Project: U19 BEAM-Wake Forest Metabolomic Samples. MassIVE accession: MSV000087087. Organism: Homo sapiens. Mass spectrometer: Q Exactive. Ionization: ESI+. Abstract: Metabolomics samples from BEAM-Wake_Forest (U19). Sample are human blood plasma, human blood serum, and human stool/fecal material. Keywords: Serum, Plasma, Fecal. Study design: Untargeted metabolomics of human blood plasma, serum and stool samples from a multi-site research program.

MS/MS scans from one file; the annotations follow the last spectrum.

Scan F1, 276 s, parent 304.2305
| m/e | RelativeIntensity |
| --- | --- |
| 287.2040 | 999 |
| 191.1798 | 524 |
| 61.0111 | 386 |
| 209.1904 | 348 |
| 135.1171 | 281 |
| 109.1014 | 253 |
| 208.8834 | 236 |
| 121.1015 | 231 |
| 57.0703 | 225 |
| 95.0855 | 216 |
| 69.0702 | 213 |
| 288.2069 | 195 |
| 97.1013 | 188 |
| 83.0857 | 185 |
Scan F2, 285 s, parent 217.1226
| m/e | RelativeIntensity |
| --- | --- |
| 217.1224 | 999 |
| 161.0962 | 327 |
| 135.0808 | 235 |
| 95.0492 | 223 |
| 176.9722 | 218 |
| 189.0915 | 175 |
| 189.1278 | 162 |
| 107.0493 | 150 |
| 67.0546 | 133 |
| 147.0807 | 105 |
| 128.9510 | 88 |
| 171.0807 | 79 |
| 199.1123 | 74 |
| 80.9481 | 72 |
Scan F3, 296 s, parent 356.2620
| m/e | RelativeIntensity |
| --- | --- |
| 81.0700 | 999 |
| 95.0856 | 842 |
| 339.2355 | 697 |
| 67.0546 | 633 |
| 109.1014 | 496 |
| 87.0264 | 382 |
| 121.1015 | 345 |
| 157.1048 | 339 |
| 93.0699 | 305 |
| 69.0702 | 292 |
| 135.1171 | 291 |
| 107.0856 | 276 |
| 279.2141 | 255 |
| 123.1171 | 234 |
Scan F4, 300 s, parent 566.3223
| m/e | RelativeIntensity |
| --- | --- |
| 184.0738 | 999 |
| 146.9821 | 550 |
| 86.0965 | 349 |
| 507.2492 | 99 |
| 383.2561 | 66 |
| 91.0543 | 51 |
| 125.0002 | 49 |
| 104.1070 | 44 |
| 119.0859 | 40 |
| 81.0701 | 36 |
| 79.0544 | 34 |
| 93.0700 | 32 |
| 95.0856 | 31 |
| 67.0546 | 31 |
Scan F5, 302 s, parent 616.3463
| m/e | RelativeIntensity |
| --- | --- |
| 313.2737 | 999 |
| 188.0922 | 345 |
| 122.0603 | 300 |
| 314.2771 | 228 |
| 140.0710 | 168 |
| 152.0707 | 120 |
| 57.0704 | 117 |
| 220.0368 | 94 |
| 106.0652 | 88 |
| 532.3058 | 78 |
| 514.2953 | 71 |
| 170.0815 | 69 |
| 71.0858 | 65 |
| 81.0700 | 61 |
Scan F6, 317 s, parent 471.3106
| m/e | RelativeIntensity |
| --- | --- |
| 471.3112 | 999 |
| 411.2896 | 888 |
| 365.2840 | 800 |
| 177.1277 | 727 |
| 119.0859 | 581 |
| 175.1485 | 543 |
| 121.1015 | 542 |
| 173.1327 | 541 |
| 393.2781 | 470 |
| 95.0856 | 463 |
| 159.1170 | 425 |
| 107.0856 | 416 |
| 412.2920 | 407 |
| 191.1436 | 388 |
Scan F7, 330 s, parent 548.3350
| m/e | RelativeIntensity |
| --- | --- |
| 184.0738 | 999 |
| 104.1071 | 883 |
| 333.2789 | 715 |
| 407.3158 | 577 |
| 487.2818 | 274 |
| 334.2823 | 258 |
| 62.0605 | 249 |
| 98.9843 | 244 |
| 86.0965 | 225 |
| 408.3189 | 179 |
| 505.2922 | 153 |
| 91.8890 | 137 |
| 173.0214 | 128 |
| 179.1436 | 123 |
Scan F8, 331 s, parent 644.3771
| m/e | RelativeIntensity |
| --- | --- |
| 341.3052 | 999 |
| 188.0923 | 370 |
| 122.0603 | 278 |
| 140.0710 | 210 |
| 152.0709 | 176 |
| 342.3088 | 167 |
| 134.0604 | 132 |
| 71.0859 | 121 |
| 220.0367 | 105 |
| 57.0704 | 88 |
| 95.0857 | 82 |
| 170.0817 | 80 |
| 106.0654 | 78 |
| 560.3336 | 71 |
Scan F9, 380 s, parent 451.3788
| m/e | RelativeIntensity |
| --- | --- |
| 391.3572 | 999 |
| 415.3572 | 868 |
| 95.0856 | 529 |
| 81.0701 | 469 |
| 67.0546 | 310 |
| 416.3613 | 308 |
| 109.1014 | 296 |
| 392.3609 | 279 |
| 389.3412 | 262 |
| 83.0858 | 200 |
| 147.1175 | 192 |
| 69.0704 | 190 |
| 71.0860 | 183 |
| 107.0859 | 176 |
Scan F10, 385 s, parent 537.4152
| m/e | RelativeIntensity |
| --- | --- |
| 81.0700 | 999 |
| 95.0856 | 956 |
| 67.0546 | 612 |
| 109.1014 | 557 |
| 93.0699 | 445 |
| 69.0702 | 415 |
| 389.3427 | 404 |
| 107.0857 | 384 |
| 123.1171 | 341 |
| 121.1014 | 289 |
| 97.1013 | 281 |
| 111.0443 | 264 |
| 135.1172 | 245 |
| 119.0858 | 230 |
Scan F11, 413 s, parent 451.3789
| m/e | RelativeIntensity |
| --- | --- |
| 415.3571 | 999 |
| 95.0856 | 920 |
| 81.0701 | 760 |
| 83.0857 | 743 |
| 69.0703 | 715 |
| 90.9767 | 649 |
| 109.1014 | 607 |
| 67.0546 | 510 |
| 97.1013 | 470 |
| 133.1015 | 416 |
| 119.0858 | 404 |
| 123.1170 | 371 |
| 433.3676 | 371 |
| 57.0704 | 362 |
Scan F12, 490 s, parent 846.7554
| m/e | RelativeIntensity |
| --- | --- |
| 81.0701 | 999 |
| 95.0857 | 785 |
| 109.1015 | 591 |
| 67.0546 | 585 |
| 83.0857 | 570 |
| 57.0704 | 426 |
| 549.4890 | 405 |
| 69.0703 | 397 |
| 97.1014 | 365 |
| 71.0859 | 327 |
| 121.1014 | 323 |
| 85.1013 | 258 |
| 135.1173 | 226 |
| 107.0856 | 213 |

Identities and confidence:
F1 (304.2305): Composition C16H34NO2S+; not identified further.
Peak assignments: m/z 287.2040 C16H31O2S+ (NH3 lost); m/z 209.1904 C14H25O+ (C2H9NOS lost); m/z 191.1798 C14H23+; m/z 135.1171 C10H15+; m/z 121.1015 C9H13+; m/z 109.1014 C8H13+; m/z 97.1013 C7H13+; m/z 95.0855 C7H11+; m/z 83.0857 C6H11+; m/z 69.0702 C5H9+; m/z 61.0111 C2H5S+; m/z 57.0703 C4H9+
F2 (217.1226): Composition C14H17O2+; not identified further.
Peak assignments: m/z 217.1224 C14H17O2+ precursor; m/z 199.1123 C14H15O+ (H2O lost); m/z 189.1278 C13H17O+ (CO lost); m/z 189.0915 C12H13O2+ (C2H4 lost); m/z 171.0807 C12H11O+ (C2H6O lost); m/z 161.0962 C11H13O+ (C3H4O lost); m/z 147.0807 C10H11O+ (C4H6O lost); m/z 135.0808 C9H11O+ (C5H6O lost); m/z 107.0493 C7H7O+; m/z 95.0492 C6H7O+; m/z 67.0546 C5H7+
F3 (356.2620): The ion is best explained as C20H38NO2S+.
Peak assignments: m/z 339.2355 C20H35O2S+ (NH3 lost); m/z 279.2141 C18H31S+ (C2H7NO2 lost); m/z 157.1048 C9H17S+; m/z 135.1171 C10H15+; m/z 123.1171 C9H15+; m/z 121.1015 C9H13+; m/z 109.1014 C8H13+; m/z 107.0856 C8H11+; m/z 95.0856 C7H11+; m/z 93.0699 C7H9+; m/z 87.0264 C4H7S+; m/z 81.0700 C6H9+; m/z 69.0702 C5H9+; m/z 67.0546 C5H7+
F4 (566.3223): Composition C28H50NNaO7P+; not identified further.
Peak assignments: m/z 507.2492 C25H41NaO7P+ (C3H9N lost); m/z 146.9821 C2H5NaO4P+; m/z 104.1070 C5H14NO+; m/z 91.0543 C7H7+; m/z 86.0965 C5H12N+
F5 (616.3463): C27H55NO12P+; most likely C27H54NO12P as [M+H]+. No structure assigned.
Peak assignments: m/z 532.3058 C26H47NO8P+ (CH8O4 lost); m/z 313.2737 C19H37O3+; m/z 220.0368 C7H11NO5P+; m/z 188.0922 C8H14NO4+; m/z 170.0815 C8H12NO3+; m/z 152.0707 C8H10NO2+; m/z 140.0710 C7H10NO2+; m/z 122.0603 C7H8NO+; m/z 106.0652 C7H8N+; m/z 81.0700 C6H9+; m/z 71.0858 C5H11+; m/z 57.0704 C4H9+
Candidates for C27H54NO12P [M+H]+, with the chance of each: CCCCCCCCCCCCCCCC(=O)OCC(O)COP(=O)(O)OCCNCC1(O)OCC(O)C(O)C1O, p=24%; CCCCCCCCCCCCCCCC(=O)OC(CO)COP(=O)(O)OCCNCC1(O)OCC(O)C(O)C1O, p=9%; something else, p=67%
F6 (471.3106): Composition C29H43O5+; not identified further.
Peak assignments: m/z 471.3112 C29H43O5+ precursor; m/z 411.2896 C27H39O3+ (C2H4O2 lost); m/z 365.2840 C26H37O+; m/z 191.1436 C13H19O+; m/z 177.1277 C12H17O+; m/z 175.1485 C13H19+; m/z 173.1327 C13H17+; m/z 159.1170 C12H15+; m/z 121.1015 C9H13+; m/z 119.0859 C9H11+; m/z 107.0856 C8H11+; m/z 95.0856 C7H11+
F7 (548.3350): Composition C27H51NO8P+; not identified further. Likely class: Glycerophospholipids.
Peak assignments: m/z 505.2922 C25H46O8P+ (C2H5N lost); m/z 487.2818 C25H44O7P+ (C2H7NO lost); m/z 407.3158 C25H43O4+; m/z 333.2789 C22H37O2+; m/z 184.0738 C5H15NO4P+; m/z 179.1436 C12H19O+; m/z 173.0214 C3H10O6P+; m/z 104.1071 C5H14NO+; m/z 98.9843 H4O4P+; m/z 86.0965 C5H12N+; m/z 62.0605 C2H8NO+
F8 (644.3771): C29H59NO12P+; most likely C29H58NO12P as [M+H]+. No structure assigned. Likely class: Glycerophospholipids.
Peak assignments: m/z 341.3052 C21H41O3+; m/z 220.0367 C7H11NO5P+; m/z 188.0923 C8H14NO4+; m/z 170.0817 C8H12NO3+; m/z 152.0709 C8H10NO2+; m/z 140.0710 C7H10NO2+; m/z 134.0604 C8H8NO+; m/z 122.0603 C7H8NO+; m/z 106.0654 C7H8N+; m/z 95.0857 C7H11+; m/z 71.0859 C5H11+; m/z 57.0704 C4H9+
Candidates for C29H58NO12P [M+H]+, with the chance of each: CCCCCCCCCCCCCCCCCC(=O)OCC(O)COP(=O)(O)OCCNCC1(O)OCC(O)C(O)C1O, p=19%; CCCCCCCCCCCCCCCCCC(=O)OC(CO)COP(=O)(O)OCCNCC1(O)OCC(O)C(O)C1O, p=15%; something else, p=66%
F9 (451.3788): Ion formula probably C28H51O4+.
Peak assignments: m/z 415.3572 C28H47O2+ (2 H2O lost); m/z 391.3572 C26H47O2+ (C2H4O2 lost); m/z 389.3412 C26H45O2+ (C2H6O2 lost); m/z 147.1175 C11H15+; m/z 109.1014 C8H13+; m/z 107.0859 C8H11+; m/z 95.0856 C7H11+; m/z 83.0858 C6H11+; m/z 81.0701 C6H9+; m/z 71.0860 C5H11+; m/z 69.0704 C5H9+; m/z 67.0546 C5H7+
F10 (537.4152): Formula C32H56O6 ([M+H]+), rings plus double bonds: 5. No structure assigned.
Peak assignments: m/z 389.3427 C26H45O2+; m/z 135.1172 C10H15+; m/z 123.1171 C9H15+; m/z 121.1014 C9H13+; m/z 119.0858 C9H11+; m/z 111.0443 C6H7O2+; m/z 109.1014 C8H13+; m/z 107.0857 C8H11+; m/z 97.1013 C7H13+; m/z 95.0856 C7H11+; m/z 93.0699 C7H9+; m/z 81.0700 C6H9+; m/z 69.0702 C5H9+; m/z 67.0546 C5H7+
F11 (451.3789): Composition C28H51O4+; not identified further.
Peak assignments: m/z 433.3676 C28H49O3+ (H2O lost); m/z 415.3571 C28H47O2+ (2 H2O lost); m/z 133.1015 C10H13+; m/z 123.1170 C9H15+; m/z 119.0858 C9H11+; m/z 109.1014 C8H13+; m/z 97.1013 C7H13+; m/z 95.0856 C7H11+; m/z 83.0857 C6H11+; m/z 81.0701 C6H9+; m/z 69.0703 C5H9+; m/z 67.0546 C5H7+; m/z 57.0704 C4H9+
F12 (846.7554): Lipid: TG 50:3 (C53H96O6, [M+NH4]+).
Peak assignments: m/z 549.4890 C35H65O4+; m/z 135.1173 C10H15+; m/z 121.1014 C9H13+; m/z 109.1015 C8H13+; m/z 107.0856 C8H11+; m/z 97.1014 C7H13+; m/z 95.0857 C7H11+; m/z 85.1013 C6H13+; m/z 83.0857 C6H11+; m/z 81.0701 C6H9+; m/z 71.0859 C5H11+; m/z 69.0703 C5H9+; m/z 67.0546 C5H7+; m/z 57.0704 C4H9+
